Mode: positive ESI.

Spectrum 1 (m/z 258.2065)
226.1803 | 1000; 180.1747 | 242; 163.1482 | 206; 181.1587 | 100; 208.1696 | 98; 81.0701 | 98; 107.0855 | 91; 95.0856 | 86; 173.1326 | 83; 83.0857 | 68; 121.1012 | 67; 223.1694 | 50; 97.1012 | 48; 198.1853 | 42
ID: Ion formula C14H28NO3+; adduct and structure open. Class: Fatty Acyls. It comes off at 9.3 min.
Peaks: 81.0701: C6H9+ | 83.0857: C6H11+ | 95.0856: C7H11+ | 97.1012: C7H13+ | 107.0855: C8H11+ | 121.1012: C9H13+ | 163.1482: C12H19+ loss of C2H9NO3 | 173.1326: C13H17+ loss of CH11NO3 | 180.1747: C12H22N+ loss of C2H6O3 | 181.1587: C12H21O+ loss of C2H7NO2 | 198.1853: C12H24NO+ loss of C2H4O2 | 208.1696: C13H22NO+ loss of CH6O2 | 223.1694: C14H23O2+ loss of H2O + NH3 | 226.1803: C13H24NO2+ loss of CH4O

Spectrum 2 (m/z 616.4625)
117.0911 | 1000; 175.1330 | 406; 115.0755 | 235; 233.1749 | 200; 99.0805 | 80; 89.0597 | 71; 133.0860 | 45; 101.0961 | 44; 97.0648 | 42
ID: PPG (10), CC(O)COC(C)COC(C)COC(C)COC(C)COC(C)COC(C)COC(C)COC(C)COC(C)CO or a close isomer (C30H62O11, [M+NH4]+). Class: Organooxygen compounds. It comes off at 9.3 min.
Peaks: 89.0597: C4H9O2+ | 97.0648: C6H9O+ | 99.0805: C6H11O+ | 101.0961: C6H13O+ | 115.0755: C6H11O2+ | 117.0911: C6H13O2+ | 133.0860: C6H13O3+ | 175.1330: C9H19O3+ | 233.1749: C12H25O4+
Possible structures for C30H62O11 [M+NH4]+ (probability): PPG (10), CC(O)COC(C)COC(C)COC(C)COC(C)COC(C)COC(C)COC(C)COC(C)COC(C)CO (0.47) | CC(O)COC(C)COC(C)COC(C)COC(C)COCC(C)OCC(C)OCC(C)OCC(C)OCC(C)O (0.10) | other (0.43)

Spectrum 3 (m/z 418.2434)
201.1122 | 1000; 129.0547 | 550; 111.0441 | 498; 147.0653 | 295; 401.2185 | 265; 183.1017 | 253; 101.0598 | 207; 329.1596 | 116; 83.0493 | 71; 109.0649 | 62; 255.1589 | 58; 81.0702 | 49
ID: Ion formula C20H36NO8+; adduct and structure open. It comes off at 9.3 min.
Peaks: 81.0702: C6H9+ | 83.0493: C5H7O+ | 101.0598: C5H9O2+ | 109.0649: C7H9O+ | 111.0441: C6H7O2+ | 129.0547: C6H9O3+ | 147.0653: C6H11O4+ | 183.1017: C10H15O3+ | 201.1122: C10H17O4+ | 255.1589: C14H23O4+ | 329.1596: C16H25O7+ loss of C4H11NO

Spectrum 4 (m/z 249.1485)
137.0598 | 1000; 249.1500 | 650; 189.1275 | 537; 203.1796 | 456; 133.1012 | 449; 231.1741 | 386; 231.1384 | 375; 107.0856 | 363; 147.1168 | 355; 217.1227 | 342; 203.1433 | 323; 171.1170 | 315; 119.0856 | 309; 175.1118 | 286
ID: Ion formula C15H21O3+; adduct and structure open. It comes off at 9.3 min.
Peaks: 107.0856: C8H11+ | 119.0856: C9H11+ | 133.1012: C10H13+ | 137.0598: C8H9O2+ | 147.1168: C11H15+ | 171.1170: C13H15+ loss of C2H6O3 | 175.1118: C12H15O+ loss of C3H6O2 | 189.1275: C13H17O+ loss of C2H4O2 | 203.1433: C14H19O+ loss of CH2O2 | 217.1227: C14H17O2+ loss of CH4O | 231.1384: C15H19O2+ loss of H2O | 249.1500: C15H21O3+ (precursor)

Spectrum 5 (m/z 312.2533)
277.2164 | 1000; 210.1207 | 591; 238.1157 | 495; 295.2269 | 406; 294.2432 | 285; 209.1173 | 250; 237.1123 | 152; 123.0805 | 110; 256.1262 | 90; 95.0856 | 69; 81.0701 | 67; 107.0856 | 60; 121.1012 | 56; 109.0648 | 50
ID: Ion formula C18H34NO3+; adduct and structure open. It comes off at 9.4 min.
Peaks: 81.0701: C6H9+ | 95.0856: C7H11+ | 107.0856: C8H11+ | 109.0648: C7H9O+ | 121.1012: C9H13+ | 123.0805: C8H11O+ | 277.2164: C18H29O2+ loss of H2O + NH3 | 294.2432: C18H32NO2+ loss of H2O | 295.2269: C18H31O3+ loss of NH3

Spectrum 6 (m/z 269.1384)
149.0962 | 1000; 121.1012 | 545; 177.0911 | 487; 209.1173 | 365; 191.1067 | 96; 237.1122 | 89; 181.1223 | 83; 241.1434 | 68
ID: Ion formula C14H21O5+; adduct and structure open. It comes off at 9.4 min.
Peaks: 121.1012: C9H13+ | 149.0962: C10H13O+ | 177.0911: C11H13O2+ loss of C3H8O3 | 181.1223: C11H17O2+ loss of C3H4O3 | 191.1067: C12H15O2+ loss of C2H6O3 | 209.1173: C12H17O3+ loss of C2H4O2 | 237.1122: C13H17O4+ loss of CH4O | 241.1434: C13H21O4+ loss of CO

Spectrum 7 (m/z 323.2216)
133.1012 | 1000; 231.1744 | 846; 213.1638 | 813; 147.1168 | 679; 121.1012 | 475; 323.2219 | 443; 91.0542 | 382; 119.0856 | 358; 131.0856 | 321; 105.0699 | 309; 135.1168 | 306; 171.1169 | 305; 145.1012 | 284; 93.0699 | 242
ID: Ion formula C19H31O4+; adduct and structure open. It comes off at 9.4 min.
Peaks: 91.0542: C7H7+ | 93.0699: C7H9+ | 105.0699: C8H9+ | 119.0856: C9H11+ | 121.1012: C9H13+ | 131.0856: C10H11+ | 133.1012: C10H13+ | 135.1168: C10H15+ | 145.1012: C11H13+ | 147.1168: C11H15+ | 171.1169: C13H15+ | 213.1638: C16H21+ | 231.1744: C16H23O+ loss of C3H8O3 | 323.2219: C19H31O4+ (precursor)

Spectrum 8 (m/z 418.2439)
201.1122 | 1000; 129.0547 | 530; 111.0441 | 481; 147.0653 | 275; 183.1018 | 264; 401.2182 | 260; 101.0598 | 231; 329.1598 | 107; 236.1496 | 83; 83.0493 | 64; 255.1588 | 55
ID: Ion formula C20H36NO8+; adduct and structure open. It comes off at 9.5 min.
Peaks: 83.0493: C5H7O+ | 101.0598: C5H9O2+ | 111.0441: C6H7O2+ | 129.0547: C6H9O3+ | 147.0653: C6H11O4+ | 183.1018: C10H15O3+ | 201.1122: C10H17O4+ | 236.1496: C10H22NO5+ | 255.1588: C14H23O4+ | 329.1598: C16H25O7+ loss of C4H11NO | 401.2182: C20H33O8+ loss of NH3

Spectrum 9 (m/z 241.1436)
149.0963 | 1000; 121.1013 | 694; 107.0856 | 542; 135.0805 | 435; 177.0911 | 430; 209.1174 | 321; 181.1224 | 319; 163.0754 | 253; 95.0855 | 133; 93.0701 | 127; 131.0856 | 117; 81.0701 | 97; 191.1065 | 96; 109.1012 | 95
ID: Likely formula C13H20O4 ([M+H]+, ion C13H21O4+). It comes off at 9.6 min.
Peaks: 81.0701: C6H9+ | 93.0701: C7H9+ | 95.0855: C7H11+ | 107.0856: C8H11+ | 109.1012: C8H13+ | 121.1013: C9H13+ | 131.0856: C10H11+ | 135.0805: C9H11O+ | 149.0963: C10H13O+ loss of C3H8O3 | 163.0754: C10H11O2+ loss of C3H10O2 | 177.0911: C11H13O2+ loss of C2H8O2 | 181.1224: C11H17O2+ loss of C2H4O2 | 191.1065: C12H15O2+ loss of CH6O2 | 209.1174: C12H17O3+ loss of CH4O

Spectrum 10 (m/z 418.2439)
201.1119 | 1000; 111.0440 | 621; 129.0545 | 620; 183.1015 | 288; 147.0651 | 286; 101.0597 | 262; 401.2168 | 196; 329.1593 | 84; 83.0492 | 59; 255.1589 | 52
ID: Tentative: (AA-BD)2 cylic (C20H32O8, [M+NH4]+), O=C1CCCCC(=O)OCCCCOC(=O)CCCCC(=O)OCCCCO1, or a close isomer. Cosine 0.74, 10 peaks. It comes off at 9.6 min.
Peaks: 83.0492: C5H7O+ | 101.0597: C5H9O2+ | 111.0440: C6H7O2+ | 129.0545: C6H9O3+ | 147.0651: C6H11O4+ | 183.1015: C10H15O3+ | 201.1119: C10H17O4+ | 255.1589: C14H23O4+ | 401.2168: C20H33O8+ loss of NH3

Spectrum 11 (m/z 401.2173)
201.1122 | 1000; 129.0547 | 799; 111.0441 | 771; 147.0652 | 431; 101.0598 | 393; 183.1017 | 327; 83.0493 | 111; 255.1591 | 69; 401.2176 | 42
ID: Ion formula C20H33O8+; adduct and structure open. Class: Carboxylic acids and derivatives. It comes off at 9.6 min.
Peaks: 83.0493: C5H7O+ | 101.0598: C5H9O2+ | 111.0441: C6H7O2+ | 129.0547: C6H9O3+ | 147.0652: C6H11O4+ | 183.1017: C10H15O3+ | 201.1122: C10H17O4+ | 255.1591: C14H23O4+ | 401.2176: C20H33O8+ (precursor)

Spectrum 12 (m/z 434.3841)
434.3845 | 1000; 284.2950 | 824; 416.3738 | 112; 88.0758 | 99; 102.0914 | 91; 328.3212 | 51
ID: Likely formula C24H51NO5 ([M+H]+, ion C24H52NO5+). It comes off at 9.6 min.
Peaks: 88.0758: C4H10NO+ | 102.0914: C5H12NO+ | 284.2950: C18H38NO+ | 328.3212: C20H42NO2+ | 416.3738: C24H50NO4+ loss of H2O | 434.3845: C24H52NO5+ (precursor)
Possible structures for C24H51NO5 [M+H]+ (probability): CCCCCCCCCCCCCCN(CCO)CCOCCOCCOCCO (0.30) | CCCCCCCCCCCCCCN(CCOCCO)CCOCCOCCO (in silico) (0.08) | other (0.62)

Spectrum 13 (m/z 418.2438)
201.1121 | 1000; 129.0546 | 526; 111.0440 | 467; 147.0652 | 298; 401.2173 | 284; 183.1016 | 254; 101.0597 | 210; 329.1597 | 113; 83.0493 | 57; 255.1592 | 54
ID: Ion formula C20H36NO8+; adduct and structure open. It comes off at 9.7 min.
Peaks: 83.0493: C5H7O+ | 101.0597: C5H9O2+ | 111.0440: C6H7O2+ | 129.0546: C6H9O3+ | 147.0652: C6H11O4+ | 183.1016: C10H15O3+ | 201.1121: C10H17O4+ | 255.1592: C14H23O4+ | 329.1597: C16H25O7+ loss of C4H11NO | 401.2173: C20H33O8+ loss of NH3

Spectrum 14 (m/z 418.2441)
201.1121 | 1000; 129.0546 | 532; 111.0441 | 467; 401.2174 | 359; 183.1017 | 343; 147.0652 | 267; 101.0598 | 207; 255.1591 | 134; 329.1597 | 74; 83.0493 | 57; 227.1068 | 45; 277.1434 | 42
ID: Ion formula C20H36NO8+; adduct and structure open. It comes off at 9.8 min.
Peaks: 83.0493: C5H7O+ | 101.0598: C5H9O2+ | 111.0441: C6H7O2+ | 129.0546: C6H9O3+ | 147.0652: C6H11O4+ | 183.1017: C10H15O3+ | 201.1121: C10H17O4+ | 227.1068: C15H15O2+ | 255.1591: C14H23O4+ | 329.1597: C16H25O7+ loss of C4H11NO | 401.2174: C20H33O8+ loss of NH3

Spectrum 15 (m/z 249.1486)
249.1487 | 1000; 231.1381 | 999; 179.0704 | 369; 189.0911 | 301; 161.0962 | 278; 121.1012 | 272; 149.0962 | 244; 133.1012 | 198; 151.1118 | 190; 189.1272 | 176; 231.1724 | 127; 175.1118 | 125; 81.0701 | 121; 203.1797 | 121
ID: Likely formula C15H20O3 ([M+H]+, ion C15H21O3+). It comes off at 9.8 min.
Peaks: 81.0701: C6H9+ | 121.1012: C9H13+ | 133.1012: C10H13+ | 149.0962: C10H13O+ | 151.1118: C10H15O+ loss of C5H6O2 | 161.0962: C11H13O+ loss of C4H8O2 | 175.1118: C12H15O+ loss of C3H6O2 | 179.0704: C10H11O3+ loss of C5H10 | 189.0911: C12H13O2+ loss of C3H8O | 189.1272: C13H17O+ loss of C2H4O2 | 231.1381: C15H19O2+ loss of H2O | 249.1487: C15H21O3+ (precursor)

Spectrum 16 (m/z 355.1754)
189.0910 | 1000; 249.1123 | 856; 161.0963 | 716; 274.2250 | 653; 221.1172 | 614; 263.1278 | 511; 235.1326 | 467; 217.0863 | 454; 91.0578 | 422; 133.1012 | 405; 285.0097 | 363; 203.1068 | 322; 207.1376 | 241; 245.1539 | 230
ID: Likely formula C18H26O7 ([M+H]+, ion C18H27O7+). It comes off at 9.9 min.
Peaks: 133.1012: C10H13+ | 161.0963: C11H13O+ | 189.0910: C12H13O2+ | 203.1068: C13H15O2+ | 207.1376: C13H19O2+ | 221.1172: C13H17O3+ | 235.1326: C14H19O3+ | 245.1539: C16H21O2+ | 249.1123: C14H17O4+ | 263.1278: C15H19O4+ loss of C3H8O3

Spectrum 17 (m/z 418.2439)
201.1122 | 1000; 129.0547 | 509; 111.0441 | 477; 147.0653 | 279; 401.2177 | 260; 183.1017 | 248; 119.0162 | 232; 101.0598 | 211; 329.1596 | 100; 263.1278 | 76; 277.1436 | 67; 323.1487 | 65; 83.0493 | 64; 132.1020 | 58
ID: Ion formula C20H36NO8+; adduct and structure open. It comes off at 9.9 min.
Peaks: 83.0493: C5H7O+ | 101.0598: C5H9O2+ | 111.0441: C6H7O2+ | 129.0547: C6H9O3+ | 147.0653: C6H11O4+ | 183.1017: C10H15O3+ | 201.1122: C10H17O4+ | 323.1487: C17H23O6+ loss of C3H13NO2 | 329.1596: C16H25O7+ loss of C4H11NO | 401.2177: C20H33O8+ loss of NH3

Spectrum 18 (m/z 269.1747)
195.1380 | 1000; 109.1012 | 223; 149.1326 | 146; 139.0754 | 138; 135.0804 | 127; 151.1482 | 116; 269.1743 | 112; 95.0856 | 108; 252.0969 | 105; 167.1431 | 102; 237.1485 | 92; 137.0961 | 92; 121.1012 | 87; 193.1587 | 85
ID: Likely formula C15H24O4 ([M+H]+, ion C15H25O4+). It comes off at 9.9 min.
Peaks: 95.0856: C7H11+ | 109.1012: C8H13+ | 121.1012: C9H13+ | 135.0804: C9H11O+ | 137.0961: C9H13O+ | 139.0754: C8H11O2+ | 149.1326: C11H17+ | 151.1482: C11H19+ | 167.1431: C11H19O+ | 193.1587: C13H21O+ loss of C2H4O3 | 195.1380: C12H19O2+ loss of C3H6O2 | 237.1485: C14H21O3+ loss of CH4O | 269.1743: C15H25O4+ (precursor)

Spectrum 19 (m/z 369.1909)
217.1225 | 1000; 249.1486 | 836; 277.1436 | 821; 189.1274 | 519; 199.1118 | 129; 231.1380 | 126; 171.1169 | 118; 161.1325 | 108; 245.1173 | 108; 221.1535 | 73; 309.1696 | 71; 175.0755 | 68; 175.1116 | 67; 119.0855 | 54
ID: Ion formula C19H29O7+; adduct and structure open. It comes off at 10.0 min.
Peaks: 119.0855: C9H11+ | 161.1325: C12H17+ | 171.1169: C13H15+ | 175.0755: C11H11O2+ | 175.1116: C12H15O+ | 189.1274: C13H17O+ | 199.1118: C14H15O+ | 217.1225: C14H17O2+ | 221.1535: C14H21O2+ | 231.1380: C15H19O2+ | 249.1486: C15H21O3+ | 277.1436: C16H21O4+ loss of C3H8O3 | 309.1696: C17H25O5+ loss of C2H4O2

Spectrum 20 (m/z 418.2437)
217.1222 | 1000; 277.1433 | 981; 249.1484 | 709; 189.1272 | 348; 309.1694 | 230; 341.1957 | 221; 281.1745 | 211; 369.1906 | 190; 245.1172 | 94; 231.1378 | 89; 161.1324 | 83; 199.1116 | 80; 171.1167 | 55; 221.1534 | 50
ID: Likely formula C20H32O8 ([M+NH4]+, ion C20H36NO8+). It comes off at 10.0 min.
Peaks: 161.1324: C12H17+ | 171.1167: C13H15+ | 189.1272: C13H17O+ | 199.1116: C14H15O+ | 217.1222: C14H17O2+ | 221.1534: C14H21O2+ | 281.1745: C16H25O4+ | 309.1694: C17H25O5+ | 341.1957: C18H29O6+ loss of C2H7NO2 | 369.1906: C19H29O7+ loss of CH7NO

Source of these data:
Source given for the study: environmental samples
Instrument: Q Exactive
Study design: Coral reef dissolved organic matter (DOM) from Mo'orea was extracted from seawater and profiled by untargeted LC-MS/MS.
Setting: coral reef, Mo'orea
Method: Q Exactive LC-MS/MS, PPL extract
Material: seawater DOM (PPL extract)
Study: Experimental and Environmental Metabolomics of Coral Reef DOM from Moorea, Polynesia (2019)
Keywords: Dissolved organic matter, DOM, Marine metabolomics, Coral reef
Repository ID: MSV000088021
